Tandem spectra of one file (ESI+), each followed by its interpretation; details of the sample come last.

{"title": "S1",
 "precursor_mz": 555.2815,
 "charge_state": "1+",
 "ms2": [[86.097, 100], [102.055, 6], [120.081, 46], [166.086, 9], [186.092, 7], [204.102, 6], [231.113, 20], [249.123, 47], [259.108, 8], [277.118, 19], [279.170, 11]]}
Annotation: The ion is C29H39N4O7+. Class: Polypeptides. Eluted at 6.5 min.
Peaks:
  86.097 C5H12N+
  102.055 C4H8NO2+
  120.081 C8H10N+
  166.086 C9H12NO2+
  186.092 C12H12NO+
  204.102 C12H14NO2+
  231.113 C13H15N2O2+
  249.123 C13H17N2O3+
  259.108 C14H15N2O3+
  277.118 C14H17N2O4+
  279.170 C15H23N2O3+

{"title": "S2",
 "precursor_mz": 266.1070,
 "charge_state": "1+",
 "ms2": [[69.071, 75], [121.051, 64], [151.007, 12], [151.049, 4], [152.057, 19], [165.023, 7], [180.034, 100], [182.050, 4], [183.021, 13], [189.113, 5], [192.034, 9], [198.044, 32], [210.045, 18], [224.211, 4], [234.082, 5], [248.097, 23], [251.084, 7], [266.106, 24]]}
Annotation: Likely formula C11H15N5OS ([M+H]+, ion C11H16N5OS+). Eluted at 6.4 min.
Peaks:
  69.071 C5H9+
  121.051 C5H5N4+
  151.007 C5H3N4S+
  152.057 C5H6N5O+
  165.023 C6H5N4S+
  180.034 C6H6N5S+ (C5H10O lost)
  182.050 C6H8N5S+ (C5H8O lost)
  183.021 C5H5N5OS+•
  189.113 C10H13N4+ (CH3NOS lost)
  192.034 C7H6N5S+ (C4H10O lost)
  198.044 C6H8N5OS+ (C5H8 lost)
  210.045 C7H8N5OS+ (C4H8 lost)
  234.082 C10H12N5S+ (CH4O lost)
  248.097 C11H14N5S+ (H2O lost)
  266.106 C11H16N5OS+ precursor
Possible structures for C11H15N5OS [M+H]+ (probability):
  CC(C)=CCNc1nc(S(C)=O)nc2nc[nH]c12 (in silico) (0.21)
  other (0.79)

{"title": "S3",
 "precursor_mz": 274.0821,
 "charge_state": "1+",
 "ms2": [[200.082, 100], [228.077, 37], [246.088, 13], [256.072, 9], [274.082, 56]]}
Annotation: Likely formula C13H11N3O4 ([M+H]+, ion C13H12N3O4+). Eluted at 6.4 min.
Peaks:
  200.082 C11H10N3O+ (C2H2O3 lost)
  228.077 C12H10N3O2+ (CH2O2 lost)
  246.088 C12H12N3O3+ (CO lost)
  256.072 C13H10N3O3+ (H2O lost)
  274.082 C13H12N3O4+ precursor

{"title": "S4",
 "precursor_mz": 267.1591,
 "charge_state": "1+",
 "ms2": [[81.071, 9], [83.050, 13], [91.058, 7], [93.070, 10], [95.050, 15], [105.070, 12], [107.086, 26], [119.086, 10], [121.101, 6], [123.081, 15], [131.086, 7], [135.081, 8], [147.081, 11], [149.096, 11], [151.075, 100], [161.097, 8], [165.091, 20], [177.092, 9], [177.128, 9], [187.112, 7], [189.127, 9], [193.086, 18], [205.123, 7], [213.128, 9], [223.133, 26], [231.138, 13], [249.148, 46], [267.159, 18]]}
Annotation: The ion is C15H23O4+. Eluted at 6.2 min.
Peaks:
  81.071 C6H9+
  83.050 C5H7O+
  93.070 C7H9+
  95.050 C6H7O+
  105.070 C8H9+
  107.086 C8H11+
  119.086 C9H11+
  121.101 C9H13+
  123.081 C8H11O+
  131.086 C10H11+
  135.081 C9H11O+
  147.081 C10H11O+
  149.096 C10H13O+
  151.075 C9H11O2+
  161.097 C11H13O+
  165.091 C10H13O2+
  177.092 C11H13O2+ (C4H10O2 lost)
  177.128 C12H17O+ (C3H6O3 lost)
  187.112 C13H15O+ (C2H8O3 lost)
  189.127 C13H17O+ (C2H6O3 lost)
  193.086 C11H13O3+ (C4H10O lost)
  205.123 C13H17O2+ (C2H6O2 lost)
  213.128 C15H17O+ (3 H2O lost)
  223.133 C13H19O3+ (C2H4O lost)
  231.138 C15H19O2+ (2 H2O lost)
  249.148 C15H21O3+ (H2O lost)
  267.159 C15H23O4+ precursor

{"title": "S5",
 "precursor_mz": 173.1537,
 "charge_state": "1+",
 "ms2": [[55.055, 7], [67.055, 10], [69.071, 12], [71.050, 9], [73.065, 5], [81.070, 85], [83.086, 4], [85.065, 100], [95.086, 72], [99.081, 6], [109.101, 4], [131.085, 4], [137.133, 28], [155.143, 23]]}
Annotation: Likely formula C10H20O2 ([M+H]+, ion C10H21O2+). Eluted at 6.3 min.
Peaks:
  55.055 C4H7+
  67.055 C5H7+
  69.071 C5H9+
  71.050 C4H7O+
  73.065 C4H9O+
  81.070 C6H9+ (C4H12O2 lost)
  83.086 C6H11+ (C4H10O2 lost)
  85.065 C5H9O+ (C5H12O lost)
  95.086 C7H11+ (C3H10O2 lost)
  99.081 C6H11O+ (C4H10O lost)
  109.101 C8H13+ (C2H8O2 lost)
  137.133 C10H17+ (2 H2O lost)
  155.143 C10H19O+ (H2O lost)
Possible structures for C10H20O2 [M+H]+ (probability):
  Hydroxycitronellal, CC(CC=O)CCCC(C)(C)O (0.21)
  Terpin, CC1(O)CCC(C(C)(C)O)CC1 (0.05)
  P-Menthane-3,8-diol, CC1CCC(C(C)(C)O)C(O)C1 (0.05)
  other (0.69)

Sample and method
Sample origin: Synechococcus elongatus PCC 7942
MS platform: Q Exactive HF
Sample metadata: extract: solid phase extraction; material: culture supernatant; setting: shaking flask culture
Project: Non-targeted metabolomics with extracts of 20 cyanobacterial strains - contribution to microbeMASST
